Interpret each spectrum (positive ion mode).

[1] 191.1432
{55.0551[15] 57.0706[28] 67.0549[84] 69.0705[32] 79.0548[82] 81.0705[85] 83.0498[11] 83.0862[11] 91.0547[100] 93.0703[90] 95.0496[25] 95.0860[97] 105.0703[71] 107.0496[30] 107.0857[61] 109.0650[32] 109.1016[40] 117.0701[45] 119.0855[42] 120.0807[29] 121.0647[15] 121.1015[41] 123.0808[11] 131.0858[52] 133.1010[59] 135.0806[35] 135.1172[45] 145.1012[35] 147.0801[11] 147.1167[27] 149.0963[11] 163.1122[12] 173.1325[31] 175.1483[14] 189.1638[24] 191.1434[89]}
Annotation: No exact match. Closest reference: Dihydrojasmonic Acid, CCCCCC1C(=O)CCC1CC(=O)O ([M+H-2H2O]+ 177.1274), shifted by +14.0157 (+CH2). Ion formula C13H19O+. Likely change: one more CH2 (methylated form or homolog). Treat the relationship as a lead only. Observed at 9 s.
Peak formulas, by exact mass: m/z 55.0551 C4H7+; m/z 67.0549 C5H7+; m/z 69.0705 C5H9+; m/z 79.0548 C6H7+; m/z 81.0705 C6H9+; m/z 83.0498 C5H7O+; m/z 83.0862 C6H11+; m/z 91.0547 C7H7+; m/z 93.0703 C7H9+; m/z 95.0496 C6H7O+; m/z 95.0860 C7H11+; m/z 105.0703 C8H9+; m/z 107.0496 C7H7O+; m/z 107.0857 C8H11+; m/z 109.0650 C7H9O+; m/z 109.1016 C8H13+; m/z 117.0701 C9H9+; m/z 119.0855 C9H11+; m/z 121.0647 C8H9O+; m/z 121.1015 C9H13+; m/z 123.0808 C8H11O+; m/z 131.0858 C10H11+; m/z 133.1010 C10H13+; m/z 135.0806 C9H11O+; m/z 135.1172 C10H15+; m/z 145.1012 C11H13+; m/z 147.0801 C10H11O+; m/z 147.1167 C11H15+; m/z 149.0963 C10H13O+; m/z 163.1122 C11H15O+; m/z 173.1325 C13H17+; m/z 191.1434 C13H19O+ (precursor)

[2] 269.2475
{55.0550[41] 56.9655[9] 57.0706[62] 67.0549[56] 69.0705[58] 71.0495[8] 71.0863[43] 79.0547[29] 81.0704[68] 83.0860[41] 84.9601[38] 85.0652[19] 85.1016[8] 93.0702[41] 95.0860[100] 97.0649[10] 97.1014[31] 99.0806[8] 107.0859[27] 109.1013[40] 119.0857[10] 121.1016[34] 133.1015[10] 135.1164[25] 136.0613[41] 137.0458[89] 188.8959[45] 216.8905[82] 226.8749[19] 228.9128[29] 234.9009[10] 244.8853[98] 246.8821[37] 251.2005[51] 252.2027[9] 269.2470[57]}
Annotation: Composition C17H33O2+; not identified further. Observed at 89 s.
Peak formulas, by exact mass: m/z 55.0550 C4H7+; m/z 57.0706 C4H9+; m/z 67.0549 C5H7+; m/z 69.0705 C5H9+; m/z 71.0495 C4H7O+; m/z 71.0863 C5H11+; m/z 79.0547 C6H7+; m/z 81.0704 C6H9+; m/z 83.0860 C6H11+; m/z 85.0652 C5H9O+; m/z 85.1016 C6H13+; m/z 93.0702 C7H9+; m/z 95.0860 C7H11+; m/z 97.0649 C6H9O+; m/z 97.1014 C7H13+; m/z 99.0806 C6H11O+; m/z 107.0859 C8H11+; m/z 109.1013 C8H13+; m/z 119.0857 C9H11+; m/z 121.1016 C9H13+; m/z 133.1015 C10H13+; m/z 135.1164 C10H15+; m/z 269.2470 C17H33O2+ (precursor)

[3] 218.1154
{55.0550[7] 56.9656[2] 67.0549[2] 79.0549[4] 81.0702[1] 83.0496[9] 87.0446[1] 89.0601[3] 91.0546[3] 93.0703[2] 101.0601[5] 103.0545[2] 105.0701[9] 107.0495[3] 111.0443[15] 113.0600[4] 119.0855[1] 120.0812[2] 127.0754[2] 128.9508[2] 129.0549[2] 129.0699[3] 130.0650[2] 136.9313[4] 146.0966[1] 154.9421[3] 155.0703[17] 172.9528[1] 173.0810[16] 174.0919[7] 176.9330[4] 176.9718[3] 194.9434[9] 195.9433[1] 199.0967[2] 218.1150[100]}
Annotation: Composition C11H17NNaO2+; not identified further. This ion alone may not settle the call. Observed at 138 s.
Peak formulas, by exact mass: m/z 55.0550 C4H7+; m/z 67.0549 C5H7+; m/z 79.0549 C6H7+; m/z 81.0702 C6H9+; m/z 83.0496 C5H7O+; m/z 87.0446 C4H7O2+; m/z 91.0546 C7H7+; m/z 93.0703 C7H9+; m/z 101.0601 C5H9O2+; m/z 103.0545 C8H7+; m/z 105.0701 C8H9+; m/z 107.0495 C7H7O+; m/z 111.0443 C6H7O2+; m/z 113.0600 C6H9O2+; m/z 119.0855 C9H11+; m/z 120.0812 C8H10N+; m/z 127.0754 C7H11O2+; m/z 129.0549 C7H8NNa+•; m/z 129.0699 C10H9+; m/z 130.0650 C9H8N+; m/z 146.0966 C10H12N+; m/z 173.0810 C9H12NNaO+•; m/z 218.1150 C11H17NNaO2+ (precursor)

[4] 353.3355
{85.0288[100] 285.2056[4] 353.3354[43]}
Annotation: Unassigned. Observed at 160 s.

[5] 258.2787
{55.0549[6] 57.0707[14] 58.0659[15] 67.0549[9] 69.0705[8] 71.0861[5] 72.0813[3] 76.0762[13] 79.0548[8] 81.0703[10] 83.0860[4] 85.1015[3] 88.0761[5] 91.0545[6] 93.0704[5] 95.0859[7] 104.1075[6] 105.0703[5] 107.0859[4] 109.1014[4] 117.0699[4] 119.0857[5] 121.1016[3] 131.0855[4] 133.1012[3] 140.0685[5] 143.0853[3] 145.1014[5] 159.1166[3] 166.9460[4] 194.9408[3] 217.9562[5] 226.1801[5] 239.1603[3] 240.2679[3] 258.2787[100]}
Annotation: Best ion formula, uncertain: C16H36NO+. Observed at 163 s.
Peak formulas, by exact mass: m/z 55.0549 C4H7+; m/z 57.0707 C4H9+; m/z 67.0549 C5H7+; m/z 69.0705 C5H9+; m/z 71.0861 C5H11+; m/z 81.0703 C6H9+; m/z 83.0860 C6H11+; m/z 85.1015 C6H13+; m/z 95.0859 C7H11+; m/z 109.1014 C8H13+; m/z 258.2787 C16H36NO+ (precursor)

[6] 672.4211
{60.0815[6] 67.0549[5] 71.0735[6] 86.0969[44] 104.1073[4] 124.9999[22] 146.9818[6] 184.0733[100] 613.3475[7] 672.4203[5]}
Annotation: Composition C35H63NO9P+; not identified further. Observed at 182 s.
Peak formulas, by exact mass: m/z 60.0815 C3H10N+; m/z 67.0549 C5H7+; m/z 86.0969 C5H12N+; m/z 104.1073 C5H14NO+; m/z 124.9999 C2H6O4P+; m/z 184.0733 C5H15NO4P+; m/z 672.4203 C35H63NO9P+ (precursor)

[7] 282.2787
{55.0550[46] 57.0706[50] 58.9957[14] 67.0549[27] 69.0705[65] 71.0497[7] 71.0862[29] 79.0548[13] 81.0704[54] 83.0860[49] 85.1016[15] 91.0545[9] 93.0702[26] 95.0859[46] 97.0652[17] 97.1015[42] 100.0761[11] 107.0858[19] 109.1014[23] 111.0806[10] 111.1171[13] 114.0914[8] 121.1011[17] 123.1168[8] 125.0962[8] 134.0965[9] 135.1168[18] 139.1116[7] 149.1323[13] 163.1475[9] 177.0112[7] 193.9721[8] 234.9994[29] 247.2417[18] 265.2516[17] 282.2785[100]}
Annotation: Composition C18H36NO+; not identified further. Possibly formed in the source. Observed at 189 s.
Peak formulas, by exact mass: m/z 55.0550 C4H7+; m/z 57.0706 C4H9+; m/z 67.0549 C5H7+; m/z 69.0705 C5H9+; m/z 71.0497 C4H7O+; m/z 71.0862 C5H11+; m/z 79.0548 C6H7+; m/z 81.0704 C6H9+; m/z 83.0860 C6H11+; m/z 85.1016 C6H13+; m/z 91.0545 C7H7+; m/z 93.0702 C7H9+; m/z 95.0859 C7H11+; m/z 97.0652 C6H9O+; m/z 97.1015 C7H13+; m/z 100.0761 C5H10NO+; m/z 107.0858 C8H11+; m/z 109.1014 C8H13+; m/z 111.0806 C7H11O+; m/z 111.1171 C8H15+; m/z 114.0914 C6H12NO+; m/z 121.1011 C9H13+; m/z 123.1168 C9H15+; m/z 125.0962 C8H13O+; m/z 135.1168 C10H15+; m/z 139.1116 C9H15O+; m/z 149.1323 C11H17+; m/z 247.2417 C18H31+; m/z 282.2785 C18H36NO+ (precursor)

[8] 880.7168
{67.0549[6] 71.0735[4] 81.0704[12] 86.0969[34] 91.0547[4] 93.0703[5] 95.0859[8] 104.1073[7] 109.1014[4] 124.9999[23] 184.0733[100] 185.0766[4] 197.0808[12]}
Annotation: Level 3: PC O-44:4 | C52H98NO7P | [M+H]+. Sum composition; the individual chains are not resolved. Observed at 230 s.
Peak formulas, by exact mass: m/z 67.0549 C5H7+; m/z 81.0704 C6H9+; m/z 86.0969 C5H12N+; m/z 91.0547 C7H7+; m/z 93.0703 C7H9+; m/z 95.0859 C7H11+; m/z 104.1073 C5H14NO+; m/z 109.1014 C8H13+; m/z 124.9999 C2H6O4P+; m/z 184.0733 C5H15NO4P+; m/z 197.0808 C10H13O4+

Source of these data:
Sample origin: Mus musculus
Mass spectrometer: Q Exactive
Run details: method: C8 column, positive mode, Q Exactive; material: heart slices; extract: methanol-water (1:1); latitude and longitude as deposited: 35.19 N, 97.44 W
Project: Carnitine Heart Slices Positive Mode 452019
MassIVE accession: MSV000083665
